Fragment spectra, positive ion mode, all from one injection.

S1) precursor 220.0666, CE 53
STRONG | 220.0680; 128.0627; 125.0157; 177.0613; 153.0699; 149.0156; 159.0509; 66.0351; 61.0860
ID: Unknown. Retention time: 12.7 min.

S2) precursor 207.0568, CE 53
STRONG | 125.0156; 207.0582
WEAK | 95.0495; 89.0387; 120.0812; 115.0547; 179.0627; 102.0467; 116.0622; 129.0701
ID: Level 4: C12H12ClO+. Retention time: 12.8 min.
Peaks:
- 89.0387 = C7H5+
- 95.0495 = C6H7O+
- 115.0547 = C9H7+ (C3H5ClO lost)
- 125.0156 = C7H6Cl+ (C5H6O lost)
- 129.0701 = C10H9+ (C2H3ClO lost)
- 179.0627 = C11H12Cl+ (CO lost)
- 207.0582 = C12H12ClO+ precursor

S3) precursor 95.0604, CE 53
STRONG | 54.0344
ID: Composition C5H7N2+; not identified further. (p = 1.00). Retention time: 12.6 min.
Peaks:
- 54.0344 = C3H4N+ (C2H3N lost)

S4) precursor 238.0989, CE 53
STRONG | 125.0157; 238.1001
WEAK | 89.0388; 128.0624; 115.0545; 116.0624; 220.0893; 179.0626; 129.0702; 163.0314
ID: [M+H]+, C13H16ClNO, CNC1(c2ccccc2Cl)CCCCC1=O, Ketamine [level 2] Isomers are not excluded. Compound class: Benzenoids / Benzene and substituted derivatives. Retention time: 12.8 min.
Peaks:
- 89.0388 = C7H5+
- 115.0545 = C9H7+
- 125.0157 = C7H6Cl+ chlorobenzyl
- 128.0624 = C10H8+•
- 129.0702 = C10H9+
- 163.0314 = C10H8Cl+ (C3H9NO lost)
- 238.1001 = C13H17ClNO+ precursor

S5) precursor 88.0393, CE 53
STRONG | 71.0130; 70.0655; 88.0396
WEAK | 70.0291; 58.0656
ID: Composition C3H6NO2+; not identified further. (p = 1.00). Retention time: 12.6 min.
Peaks:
- 70.0291 = C3H4NO+ (H2O lost)
- 71.0130 = C3H3O2+ (NH3 lost)
- 88.0396 = C3H6NO2+ precursor

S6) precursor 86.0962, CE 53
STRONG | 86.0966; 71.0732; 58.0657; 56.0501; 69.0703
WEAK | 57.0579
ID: Composition C5H12N+; not identified further. Class: Organonitrogen compounds. (p = 1.00). Retention time: 12.8 min.
Peaks:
- 56.0501 = C3H6N+ (C2H6 lost)
- 58.0657 = C3H8N+ (C2H4 lost)
- 69.0703 = C5H9+ (NH3 lost)
- 86.0966 = C5H12N+ precursor

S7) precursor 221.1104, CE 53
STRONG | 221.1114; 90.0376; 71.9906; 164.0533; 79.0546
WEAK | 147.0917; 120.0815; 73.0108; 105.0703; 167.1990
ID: Formula C12H16N2S, ion [M+H]+. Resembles Xylazine (Cc1cccc(C)c1NC1=NCCCS1) but not peak for peak; possibly an isomer. Belongs to Benzenoids / Benzene and substituted derivatives. Retention time: 12.7 min.
Peaks:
- 71.9906 = C2H2NS+
- 73.0108 = C3H5S+
- 90.0376 = C3H8NS+
- 105.0703 = C8H9+
- 120.0815 = C8H10N+
- 147.0917 = C9H11N2+ (C3H6S lost)
- 164.0533 = C9H10NS+ (C3H7N lost)
- 221.1114 = C12H17N2S+ precursor

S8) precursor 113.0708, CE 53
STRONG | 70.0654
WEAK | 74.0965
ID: Composition C5H9N2O+; not identified further. (p = 0.90). Retention time: 12.8 min.
Peaks:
- 70.0654 = C4H8N+ (HNCO lost)

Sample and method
Source: Rattus norvegicus
MS platform: Thermo Q Exactive Orbitrap
Study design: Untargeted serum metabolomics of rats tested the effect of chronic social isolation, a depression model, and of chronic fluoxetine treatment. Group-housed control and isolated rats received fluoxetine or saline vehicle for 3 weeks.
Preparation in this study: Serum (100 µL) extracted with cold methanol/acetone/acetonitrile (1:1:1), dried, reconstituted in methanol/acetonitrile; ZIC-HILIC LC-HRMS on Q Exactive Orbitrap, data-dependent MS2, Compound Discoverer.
Material: serum
Health: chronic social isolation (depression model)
Time: 3 weeks treatment
Treatment: vehicle (saline)
Project: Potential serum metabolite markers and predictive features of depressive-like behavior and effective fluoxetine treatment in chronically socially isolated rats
